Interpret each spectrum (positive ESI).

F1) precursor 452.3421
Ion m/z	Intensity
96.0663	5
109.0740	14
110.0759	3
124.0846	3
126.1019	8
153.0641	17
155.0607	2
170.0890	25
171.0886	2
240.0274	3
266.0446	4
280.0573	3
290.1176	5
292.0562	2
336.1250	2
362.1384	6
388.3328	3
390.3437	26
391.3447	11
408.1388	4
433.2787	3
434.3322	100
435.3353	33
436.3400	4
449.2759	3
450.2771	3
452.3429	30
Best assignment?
C25H46N3O4+; most likely C25H45N3O4 as [M+H]+. No structure assigned. Class: Carboxylic acids and derivatives. (p = 0.98). Observed at 6.0 min.
Structure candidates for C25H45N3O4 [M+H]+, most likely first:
CCCCCCC(O)CCCCCCCCCCC(=O)NC(Cc1cncn1C)C(=O)O (in silico): 0.15
CCCCCCCCCCCCCCCC(O)CC(=O)NC(Cc1cncn1C)C(=O)O (in silico): 0.09
not listed: 0.76
Peak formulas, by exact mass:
109.0740 C6H9N2+
126.1019 C6H12N3+
153.0641 C7H9N2O2+
390.3437 C24H44N3O+
434.3322 C25H44N3O3+
452.3429 C25H46N3O4+ precursor

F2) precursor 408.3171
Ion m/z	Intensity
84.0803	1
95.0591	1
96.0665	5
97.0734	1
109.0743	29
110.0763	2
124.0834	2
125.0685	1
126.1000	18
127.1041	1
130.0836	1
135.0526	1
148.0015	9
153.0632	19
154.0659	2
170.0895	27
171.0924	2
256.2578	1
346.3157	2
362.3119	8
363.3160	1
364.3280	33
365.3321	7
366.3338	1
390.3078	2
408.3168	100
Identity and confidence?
C23H42N3O3+; most likely C23H41N3O3 as [M+H]+. No structure assigned. Class: Carboxylic acids and derivatives. (p = 0.99). Observed at 6.8 min.
Structure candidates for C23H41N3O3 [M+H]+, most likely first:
CCCCCCCCCCCCCCCC(=O)NC(Cc1cncn1C)C(=O)O (in silico): 0.22
not listed: 0.78
Peak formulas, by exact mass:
84.0803 C5H10N+
109.0743 C6H9N2+
126.1000 C6H12N3+
135.0526 C7H7N2O+
153.0632 C7H9N2O2+
170.0895 C7H12N3O2+
362.3119 C22H40N3O+
364.3280 C22H42N3O+
390.3078 C23H40N3O2+
408.3168 C23H42N3O3+ precursor

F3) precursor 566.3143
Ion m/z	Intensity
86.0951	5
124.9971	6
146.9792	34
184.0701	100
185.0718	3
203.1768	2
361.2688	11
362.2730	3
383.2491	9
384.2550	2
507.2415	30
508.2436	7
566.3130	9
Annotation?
The ion is C28H50NNaO7P+. Class: Glycerophospholipids. (p = 1.00). Observed at 6.7 min.
Peak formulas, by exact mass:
86.0951 C5H12N+
146.9792 C2H5NaO4P+
507.2415 C25H41NaO7P+
566.3130 C28H50NNaO7P+ precursor

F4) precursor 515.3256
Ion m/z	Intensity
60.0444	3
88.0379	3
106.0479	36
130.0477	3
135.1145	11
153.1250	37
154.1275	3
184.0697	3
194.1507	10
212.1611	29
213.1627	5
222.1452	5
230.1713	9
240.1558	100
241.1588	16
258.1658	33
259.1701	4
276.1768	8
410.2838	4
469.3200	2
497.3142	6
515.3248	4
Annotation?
The ion is C26H47N2O8+. Class: Macrolides and analogues. (p = 1.00). Observed at 6.8 min.
Peak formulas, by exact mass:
106.0479 C3H8NO3+
135.1145 C10H15+
153.1250 C10H17O+
194.1507 C12H20NO+
212.1611 C12H22NO2+
222.1452 C13H20NO2+
230.1713 C12H24NO3+
240.1558 C13H22NO3+
258.1658 C13H24NO4+
276.1768 C13H26NO5+
497.3142 C26H45N2O7+
515.3248 C26H47N2O8+ precursor

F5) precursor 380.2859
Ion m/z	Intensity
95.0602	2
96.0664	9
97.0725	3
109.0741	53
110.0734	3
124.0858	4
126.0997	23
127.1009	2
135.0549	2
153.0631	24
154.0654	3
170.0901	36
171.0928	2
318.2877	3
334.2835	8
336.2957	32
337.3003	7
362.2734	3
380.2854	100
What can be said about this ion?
C21H38N3O3+; most likely C21H37N3O3 as [M+H]+. No structure assigned. Class: Carboxylic acids and derivatives. (p = 0.99). Observed at 6.2 min.
Structure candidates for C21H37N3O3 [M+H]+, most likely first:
CCCCCCCCCCCCCC(=O)NC(Cc1cncn1C)C(=O)O (in silico): 0.22
not listed: 0.78
Peak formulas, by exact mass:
95.0602 C5H7N2+
109.0741 C6H9N2+
124.0858 C6H10N3+
153.0631 C7H9N2O2+
170.0901 C7H12N3O2+
318.2877 C20H36N3+
334.2835 C20H36N3O+
336.2957 C20H38N3O+
362.2734 C21H36N3O2+
380.2854 C21H38N3O3+ precursor

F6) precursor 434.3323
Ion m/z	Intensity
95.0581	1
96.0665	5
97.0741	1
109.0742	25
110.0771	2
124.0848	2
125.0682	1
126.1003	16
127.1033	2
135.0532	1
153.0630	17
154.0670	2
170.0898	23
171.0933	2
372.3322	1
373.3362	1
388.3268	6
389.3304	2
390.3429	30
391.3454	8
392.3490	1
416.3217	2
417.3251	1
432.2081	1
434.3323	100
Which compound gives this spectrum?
C25H44N3O3+; most likely C25H43N3O3 as [M+H]+. No structure assigned. Class: Carboxylic acids and derivatives. (p = 0.99). Observed at 7.0 min.
Peak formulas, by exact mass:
109.0742 C6H9N2+
124.0848 C6H10N3+
126.1003 C6H12N3+
153.0630 C7H9N2O2+
170.0898 C7H12N3O2+
372.3322 C24H42N3+
388.3268 C24H42N3O+
390.3429 C24H44N3O+
416.3217 C25H42N3O2+
434.3323 C25H44N3O3+ precursor

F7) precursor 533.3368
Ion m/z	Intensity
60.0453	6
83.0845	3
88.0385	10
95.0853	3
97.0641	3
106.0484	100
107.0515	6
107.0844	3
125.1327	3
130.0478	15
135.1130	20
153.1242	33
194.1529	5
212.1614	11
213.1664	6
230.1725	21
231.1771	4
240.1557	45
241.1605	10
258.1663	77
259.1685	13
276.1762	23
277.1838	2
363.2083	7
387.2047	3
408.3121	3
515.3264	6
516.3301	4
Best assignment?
C26H49N2O9+; most likely C26H48N2O9 as [M+H]+. No structure assigned. Class: Peptidomimetics. (p = 0.96). Observed at 6.2 min.
Structure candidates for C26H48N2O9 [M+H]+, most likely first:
CCCCCCCC(O)CC(=O)NC(CO)C(=O)OC(CCCCCCC)CC(=O)NC(CO)C(=O)O (in silico): 0.12
CC(C)CCCCC(O)CC(=O)NC(CO)C(=O)OC(CCCCC(C)C)CC(=O)NC(CO)C(=O)O (in silico): 0.05
not listed: 0.83
Peak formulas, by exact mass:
60.0453 C2H6NO+
88.0385 C3H6NO2+
106.0484 C3H8NO3+
130.0478 C5H8NO3+
135.1130 C5H15N2O2+
194.1529 C12H20NO+
212.1614 C12H22NO2+
230.1725 C12H24NO3+
240.1557 C13H22NO3+
258.1663 C13H24NO4+
276.1762 C13H26NO5+
363.2083 C16H31N2O7+
515.3264 C26H47N2O8+

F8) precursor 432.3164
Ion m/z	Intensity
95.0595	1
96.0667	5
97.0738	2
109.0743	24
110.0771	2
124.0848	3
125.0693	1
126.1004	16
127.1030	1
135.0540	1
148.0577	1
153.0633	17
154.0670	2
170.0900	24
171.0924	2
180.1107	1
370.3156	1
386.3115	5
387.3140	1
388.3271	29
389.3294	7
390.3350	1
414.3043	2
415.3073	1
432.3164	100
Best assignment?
C25H42N3O3+; most likely C25H41N3O3 as [M+H]+. No structure assigned. Class: Carboxylic acids and derivatives. (p = 0.98). Observed at 6.7 min.
Peak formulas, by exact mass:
97.0738 C5H9N2+
109.0743 C6H9N2+
124.0848 C6H10N3+
126.1004 C6H12N3+
153.0633 C7H9N2O2+
170.0900 C7H12N3O2+
180.1107 C9H14N3O+
386.3115 C24H40N3O+
388.3271 C24H42N3O+
414.3043 C25H40N3O2+
432.3164 C25H42N3O3+ precursor

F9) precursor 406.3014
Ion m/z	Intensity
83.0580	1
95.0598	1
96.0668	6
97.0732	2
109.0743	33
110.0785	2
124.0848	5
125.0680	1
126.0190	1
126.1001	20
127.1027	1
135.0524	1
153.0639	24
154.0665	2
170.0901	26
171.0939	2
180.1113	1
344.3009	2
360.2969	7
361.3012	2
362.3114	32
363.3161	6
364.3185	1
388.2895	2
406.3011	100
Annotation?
C23H40N3O3+; most likely C23H39N3O3 as [M+H]+. No structure assigned. Class: Carboxylic acids and derivatives. (p = 0.97). Observed at 6.4 min.
Peak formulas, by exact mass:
109.0743 C6H9N2+
124.0848 C6H10N3+
126.1001 C6H12N3+
153.0639 C7H9N2O2+
170.0901 C7H12N3O2+
344.3009 C22H38N3+
360.2969 C22H38N3O+
362.3114 C22H40N3O+
388.2895 C23H38N3O2+
406.3011 C23H40N3O3+ precursor

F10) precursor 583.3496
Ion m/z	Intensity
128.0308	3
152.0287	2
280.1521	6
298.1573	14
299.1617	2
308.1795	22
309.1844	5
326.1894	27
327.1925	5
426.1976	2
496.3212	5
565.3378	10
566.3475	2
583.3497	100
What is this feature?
C28H52N2NaO9+; most likely C28H52N2O9 as [M+Na]+. No structure assigned. (p = 0.90). Observed at 6.8 min.
Peak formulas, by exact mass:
128.0308 C3H7NNaO3+
308.1795 C15H27NNaO4+
326.1894 C15H29NNaO5+
565.3378 C28H50N2NaO8+
583.3497 C28H52N2NaO9+ precursor

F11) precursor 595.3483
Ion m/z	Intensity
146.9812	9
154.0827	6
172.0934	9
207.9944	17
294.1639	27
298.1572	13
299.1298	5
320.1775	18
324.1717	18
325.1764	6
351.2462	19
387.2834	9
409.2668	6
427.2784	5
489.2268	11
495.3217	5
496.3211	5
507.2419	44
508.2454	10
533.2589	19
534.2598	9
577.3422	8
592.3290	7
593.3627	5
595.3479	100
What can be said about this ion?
Unknown. Observed at 7.0 min.

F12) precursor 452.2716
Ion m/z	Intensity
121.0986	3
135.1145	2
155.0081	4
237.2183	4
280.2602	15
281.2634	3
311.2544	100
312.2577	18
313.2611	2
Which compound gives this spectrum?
[M+H]+ of LPE 16:1, C21H42NO7P (rule-based lipid annotation). The chain is known only by its carbons and double bonds. Observed at 6.5 min.
Peak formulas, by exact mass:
280.2602 C18H34NO+
311.2544 C19H35O3+

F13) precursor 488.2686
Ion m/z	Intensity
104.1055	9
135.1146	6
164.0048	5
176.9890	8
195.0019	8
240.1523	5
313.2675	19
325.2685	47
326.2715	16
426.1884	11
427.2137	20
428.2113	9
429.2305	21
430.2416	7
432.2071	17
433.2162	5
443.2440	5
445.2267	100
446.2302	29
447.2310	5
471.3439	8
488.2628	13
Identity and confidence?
C22H44NNaO7P+; most likely C22H44NO7P as [M+Na]+. No structure assigned. Class: Glycerophospholipids. (p = 0.94). Observed at 6.9 min.
Peak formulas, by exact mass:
104.1055 C5H14NO+
428.2113 C19H36NNaO6P+
429.2305 C20H39NaO6P+
432.2071 C18H36NNaO7P+
445.2267 C20H39NaO7P+

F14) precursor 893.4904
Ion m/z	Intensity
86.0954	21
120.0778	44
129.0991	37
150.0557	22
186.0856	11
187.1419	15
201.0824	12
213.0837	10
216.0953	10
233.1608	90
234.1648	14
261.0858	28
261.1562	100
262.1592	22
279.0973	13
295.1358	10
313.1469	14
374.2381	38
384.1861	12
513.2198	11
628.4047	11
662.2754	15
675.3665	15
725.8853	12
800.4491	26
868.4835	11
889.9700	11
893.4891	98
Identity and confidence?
No annotation. Observed at 5.0 min.

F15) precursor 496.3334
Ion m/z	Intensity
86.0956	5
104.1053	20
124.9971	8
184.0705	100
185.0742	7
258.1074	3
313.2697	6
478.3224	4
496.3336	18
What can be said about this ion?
The ion is C24H51NO7P+. Class: Glycerophospholipids. (p = 0.99). Observed at 7.0 min.
Peak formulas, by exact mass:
86.0956 C5H12N+
104.1053 C5H14NO+
124.9971 C2H6O4P+
184.0705 C5H15NO4P+
313.2697 C19H37O3+
496.3336 C24H51NO7P+ precursor

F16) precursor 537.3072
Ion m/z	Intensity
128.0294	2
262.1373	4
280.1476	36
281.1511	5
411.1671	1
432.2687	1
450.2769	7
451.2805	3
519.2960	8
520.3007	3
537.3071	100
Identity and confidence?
The ion is C26H46N2NaO8+. Class: Macrolides and analogues. (p = 0.99). Observed at 6.8 min.
Peak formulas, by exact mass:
128.0294 C3H7NNaO3+
262.1373 C13H21NNaO3+
280.1476 C13H23NNaO4+
519.2960 C26H44N2NaO7+
537.3071 C26H46N2NaO8+ precursor

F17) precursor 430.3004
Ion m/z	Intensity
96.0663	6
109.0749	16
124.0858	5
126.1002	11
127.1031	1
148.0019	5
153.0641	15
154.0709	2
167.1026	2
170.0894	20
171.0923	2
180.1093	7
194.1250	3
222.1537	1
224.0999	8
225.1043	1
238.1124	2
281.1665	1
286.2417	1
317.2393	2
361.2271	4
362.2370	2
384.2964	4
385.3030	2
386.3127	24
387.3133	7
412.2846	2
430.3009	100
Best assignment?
C25H40N3O3+; most likely C25H39N3O3 as [M+H]+. No structure assigned. Class: Carboxylic acids and derivatives. (p = 0.94). Observed at 6.4 min.
Peak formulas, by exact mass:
109.0749 C6H9N2+
124.0858 C6H10N3+
126.1002 C6H12N3+
153.0641 C7H9N2O2+
170.0894 C7H12N3O2+
224.0999 C10H14N3O3+
362.2370 C20H32N3O3+
384.2964 C24H38N3O+
386.3127 C24H40N3O+
430.3009 C25H40N3O3+ precursor

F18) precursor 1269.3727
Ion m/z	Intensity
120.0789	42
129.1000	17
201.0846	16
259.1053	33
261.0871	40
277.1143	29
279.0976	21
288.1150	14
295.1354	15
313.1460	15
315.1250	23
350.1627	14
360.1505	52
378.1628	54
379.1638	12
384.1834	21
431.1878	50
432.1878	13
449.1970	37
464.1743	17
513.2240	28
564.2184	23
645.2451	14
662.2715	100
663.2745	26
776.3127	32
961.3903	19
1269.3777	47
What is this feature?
No annotation. Observed at 5.4 min.

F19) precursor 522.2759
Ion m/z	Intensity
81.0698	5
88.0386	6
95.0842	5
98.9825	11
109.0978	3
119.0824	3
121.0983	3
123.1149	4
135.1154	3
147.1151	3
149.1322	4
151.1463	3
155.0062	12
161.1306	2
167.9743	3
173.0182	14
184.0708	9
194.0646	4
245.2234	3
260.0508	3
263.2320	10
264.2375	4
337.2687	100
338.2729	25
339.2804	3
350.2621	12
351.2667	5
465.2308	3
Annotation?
The ion is C24H45NO9P+. Class: Glycerophospholipids. (p = 1.00). Observed at 6.7 min.
Peak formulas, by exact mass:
81.0698 C6H9+
88.0386 C3H6NO2+
95.0842 C7H11+
98.9825 H4O4P+
149.1322 C11H17+
173.0182 C3H10O6P+
184.0708 C5H15NO4P+
263.2320 C18H31O+
337.2687 C21H37O3+

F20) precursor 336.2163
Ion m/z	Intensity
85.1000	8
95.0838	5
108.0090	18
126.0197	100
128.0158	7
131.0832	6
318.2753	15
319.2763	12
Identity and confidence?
The ion is C16H34NO4S+. Class: Fatty Acyls. (p = 0.91). Observed at 6.4 min.
Structure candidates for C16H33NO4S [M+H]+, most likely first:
N-tetradecanoyl-taurine, CCCCCCCCCCCCCC(=O)NCCS(=O)(=O)O: 0.12
not listed: 0.88
Peak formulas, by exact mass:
85.1000 C6H13+
95.0838 C7H11+
108.0090 C2H6NO2S+
126.0197 C2H8NO3S+
128.0158 C5H6NOS+
131.0832 C10H11+

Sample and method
Source given for the study: food metagenome
Mass spectrometer: maXis
Sample: extract: ethanol; material: turkey; method: C18 reversed-phase UHPLC, maXis Impact, positive mode
Study: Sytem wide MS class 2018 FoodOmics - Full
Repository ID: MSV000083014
